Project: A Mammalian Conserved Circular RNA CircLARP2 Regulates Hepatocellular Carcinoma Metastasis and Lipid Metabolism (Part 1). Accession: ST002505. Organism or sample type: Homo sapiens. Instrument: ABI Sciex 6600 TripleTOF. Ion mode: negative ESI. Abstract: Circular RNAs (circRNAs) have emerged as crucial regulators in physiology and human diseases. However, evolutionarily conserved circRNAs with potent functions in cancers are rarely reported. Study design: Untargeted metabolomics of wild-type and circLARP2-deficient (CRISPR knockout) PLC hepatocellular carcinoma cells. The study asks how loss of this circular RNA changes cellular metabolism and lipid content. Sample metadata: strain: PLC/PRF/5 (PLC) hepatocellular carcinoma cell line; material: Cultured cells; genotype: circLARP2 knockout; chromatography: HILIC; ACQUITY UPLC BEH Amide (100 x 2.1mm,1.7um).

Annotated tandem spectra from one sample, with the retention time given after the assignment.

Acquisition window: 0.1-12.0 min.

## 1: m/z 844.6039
'61.9896','6'
'84.9520','5'
'112.9882','4' <C4HO4->
'281.2458','20' <C18H33O2->
'730.5590','14'
'770.5679','100' <C43H81NO8P- (loss of C3H6O2)>
'771.5706','6'
'776.5433','4' <C41H79NO10P- (loss of C5H8)>
'844.5967','12' <C46H87NO10P- precursor>
## 2: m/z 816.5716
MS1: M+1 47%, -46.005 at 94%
'253.2160','4' <C16H29O2->
'281.2482','13' <C18H33O2->
'327.2310','5'
'742.5332','100' <C41H77NO8P- (loss of C3H6O2)>
'743.5520','5'
'770.5601','6'
'793.5351','15'
## 3: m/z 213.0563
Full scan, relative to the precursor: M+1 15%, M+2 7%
'91.0178','4'
'92.0273','20'
'93.0343','61' <C6H5O->
'108.0238','2'
'119.0476','3'
'120.0200','4'
'133.0493','2'
'167.0523','4'
'169.0651','9' <C12H9O- (loss of CO2)>
'171.0459','4' <C11H7O2- (loss of C2H2O)>
'183.0474','3'
'185.0547','2'
'195.0434','2' <C13H7O2- (loss of H2O)>
'211.0420','3'
'213.0554','100' <C13H9O3- precursor>
## 4: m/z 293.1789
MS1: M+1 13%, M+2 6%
'96.9605','100' <HO4S->
'293.1800','68' <C14H29O4S- precursor>
## 5: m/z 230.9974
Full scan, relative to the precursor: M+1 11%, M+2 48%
'79.9584','12'
'92.0246','30'
'93.0384','5'
'107.0505','12' <C7H7O->
'109.0295','16' <C6H5O2->
'115.0225','5' <C5H7OS->
'122.0342','5'
'136.0122','9'
'151.0397','100' <C8H7O3- (loss of SO3)>
'151.0708','19'
## 6: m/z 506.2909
'45.0000','8'
'78.9602','5' <O3P->
'140.0119','5' <C2H7NO4P->
'196.0436','8'
'242.0478','5'
'281.2478','100' <C18H33O2->
'282.2502','5'
'282.2738','5'
'506.2888','5' <C24H45NO8P- precursor>
## 7: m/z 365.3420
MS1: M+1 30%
'59.0147','2' <C2H3O2->
'79.9571','1'
'283.2613','17' <C18H35O2- (loss of C6H10)>
'339.3143','1'
'353.0470','2'
'353.1949','2'
'353.3401','4'
'365.3393','100' <C24H45O2- precursor>
## 8: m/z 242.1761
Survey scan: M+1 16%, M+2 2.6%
'41.9988','27' <CNO->
'61.9918','6'
'181.1589','100' <C12H21O- (loss of CH3NO2)>
'224.1654','9' <C13H22NO2- (loss of H2O)>
'225.1468','74' <C13H21O3- (loss of NH3)>
'242.1790','14'
## 9: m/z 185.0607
'57.0357','9'
'59.0115','9'
'61.9873','9'
'79.9559','9'
'89.0247','9'
'95.0112','9'
'99.9272','9'
'100.0017','9'
'103.0427','9'
'108.0209','100'
'109.9381','18'
'109.9484','18'
'111.0207','9'
'121.0289','9' <C7H5O2- (loss of C5H4)>
'129.0697','9' <C10H9- (loss of C2O2)>
## 10: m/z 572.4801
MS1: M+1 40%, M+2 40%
'61.9884','46'
'213.1929','12'
'237.2232','23' <C16H29O->
'263.2291','12'
'280.2707','23'
'450.2799','12'
'488.4803','12' <C33H62NO- (loss of CH5ClO2)>
'490.3517','12'
'497.2240','12'
'506.4690','12'
'509.4712','12'
'510.4549','12'
'515.0717','35'
'534.4872','12'
'536.5032','100' <C34H66NO3- (loss of HCl)>
'537.5028','12'
'570.2309','35'
'570.2477','23'
## 11: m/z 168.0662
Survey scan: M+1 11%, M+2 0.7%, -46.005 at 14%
'92.0489','21' <C6H6N- (loss of C2H4O3)>
'107.0389','50'
'108.0472','87'
'120.0447','7' <C7H6NO- (loss of CH4O2)>
'121.0536','57'
'122.0606','100' <C7H8NO- (loss of CH2O2)>
'138.0585','21'
'150.0587','14'
## 12: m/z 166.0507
'61.9907','15'
'80.9200','13'
'92.0287','6'
'92.0503','7' <C6H6N- (loss of C2H2O3)>
'108.0444','100' <C6H6NO- (loss of C2H2O2)>
'120.0493','4'
'123.0329','6'
'136.0402','8' <C7H6NO2- (loss of CH2O)>
'138.0552','16' <C7H8NO2- (loss of CO)>
## 13: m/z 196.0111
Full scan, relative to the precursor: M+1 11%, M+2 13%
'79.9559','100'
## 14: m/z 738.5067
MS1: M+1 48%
'253.2160','15' <C16H29O2->
'255.2301','30' <C16H31O2->
'281.2482','16' <C18H33O2->
'303.2354','57'
'304.2346','4'
'452.2775','8' <C21H43NO7P->
'714.5146','4'
'716.5179','84'
'717.5150','15'
'738.5030','100' <C41H73NO8P- precursor>
## 15: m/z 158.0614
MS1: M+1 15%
'128.0580','41'
'129.0570','19'
'130.0646','100' <C9H8N- (loss of CO)>
'156.0506','7'
'158.0615','7' <C10H8NO- precursor>
## 16: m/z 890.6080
'129.0508','16'
'130.0519','8'
'722.5068','8'
'744.5598','8'
'746.5588','16'
'750.5146','8'
'774.5200','8' <C41H77NO10P->
'806.5311','8' <C45H77NO9P- (loss of C2H12O3)>
'806.5790','8'
'816.5422','100' <C43H79NO11P- (loss of C4H10O)>
'816.5784','32'
'817.5504','8' <C44H82O11P- (loss of C3H7NO)>
'831.5349','8' <C44H80O12P- (loss of C3H9N)>
'858.5172','16'
'880.5182','8'
'880.5849','16'
'881.4941','16'
'890.6122','16' <C47H89NO12P- precursor>

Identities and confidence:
1 (844.6039): Head-group and chain ions give phosphatidylcholine: PC 18:1_18:1, C44H84NO8P, [M+CH3COO]-. Retention time: 37 s.
2 (816.5716): Composition C44H83NO10P-; not identified further. Class: Glycerophospholipids. Confidence 0.98. Retention time: 36 s.
3 (213.0563): Composition C13H9O3-; not identified further. Class: Benzene and substituted derivatives. Retention time: 15 s.
4 (293.1789): C14H29O4S-; most likely C14H30O4S as [M-H]-. No structure assigned. Class: Organic sulfuric acids and derivatives. Confidence 0.98. Retention time: 23 s.
Chance of each structure for C14H30O4S [M-H]-: Myristyl sulfate, CCCCCCCCCCCCCCOS(=O)(=O)O (30%); sodium-tetradecyl-sulfate, CCCCC(CC)CCC(CC(C)C)OS(=O)(=O)O (14%); other (56%)
5 (230.9974): C8H7O6S-; most likely C8H8O6S as [M-H]-. No structure assigned. Confidence 0.95. Retention time: 22 s.
Chance of each structure for C8H8O6S [M-H]-: methyl-4-hydroxybenzoate O-sulfate, COC(=O)c1ccc(OS(=O)(=O)O)cc1 (49%); Vanillin-4-sulfate, COc1cc(C=O)ccc1OS(=O)(=O)O (4%); COC(=O)c1cccc(OS(=O)(=O)O)c1 (in silico) (3%); other (44%)
6 (506.2909): C24H45NO8P-; most likely C24H46NO8P as [M-H]-. No structure assigned. Class: Glycerophospholipids. Confidence 0.97. Retention time: 39 s.
Chance of each structure for C24H46NO8P [M-H]-: CCCCCCCCC=CCCCCCCCC(=O)OCC(COP(=O)(O)OCCN)OC=O (in silico) (15%); CCCCCCCCC=CCCCCCCCC(=O)OC(COC=O)COP(=O)(O)OCCN (in silico) (8%); other (77%)
7 (365.3420): C24H45O2-; most likely C24H46O2 as [M-H]-. No structure assigned. Retention time: 33 s.
8 (242.1761): C13H24NO3-; most likely C13H25NO3 as [M-H]-. No structure assigned. Class: Fatty Acyls. Retention time: 116 s.
Chance of each structure for C13H25NO3 [M-H]-: 13-amino-13-oxotridecanoic acid, NC(=O)CCCCCCCCCCCC(=O)O (in silico) (17%); other (83%)
9 (185.0607): C12H9O2-; most likely C12H10O2 as [M-H]-. No structure assigned. Class: Benzene and substituted derivatives. Retention time: 7 s.
Chance of each structure for C12H10O2 [M-H]-: 4-Phenoxyphenol, Oc1ccc(Oc2ccccc2)cc1 (49%); 2-phenoxyphenol, Oc1ccccc1Oc1ccccc1 (3%); other (48%)
10 (572.4801): Composition C34H67ClNO3-; not identified further. Class: Sphingolipids. This ion alone may not settle the call. Retention time: 31 s.
11 (168.0662): Composition C8H10NO3-; not identified further. This ion alone may not settle the call. Confidence 0.96. Retention time: 100 s.
12 (166.0507): Composition C8H8NO3-; not identified further. Class: Pyridines and derivatives. Retention time: 85 s.
13 (196.0111): C5H10NO3S2-; most likely C5H11NO3S2 as [M-H]-. No structure assigned. Confidence 0.96. Retention time: 30 s.
Chance of each structure for C5H11NO3S2 [M-H]-: CCN(CC)C(=S)S(=O)(=O)O (in silico) (15%); other (85%)
14 (738.5067): Lipid: PE 16:0_20:4 (C41H74NO8P, [M-H]-). Retention time: 36 s.
15 (158.0614): C10H8NO-; most likely C10H9NO as [M-H]-. No structure assigned. Class: Indoles and derivatives. Retention time: 30 s.
Chance of each structure for C10H9NO [M-H]-: Indole-3-acetaldehyde, O=CCc1c[nH]c2ccccc12 (26%); Cc1[nH]c2ccccc2c1C=O (5%); 4-methyl-1H-indole-3-carbaldehyde, Cc1cccc2[nH]cc(C=O)c12 (4%); other (65%)
16 (890.6080): Composition C47H89NO12P-; not identified further. This ion alone may not settle the call. Confidence 0.93. Retention time: 101 s.
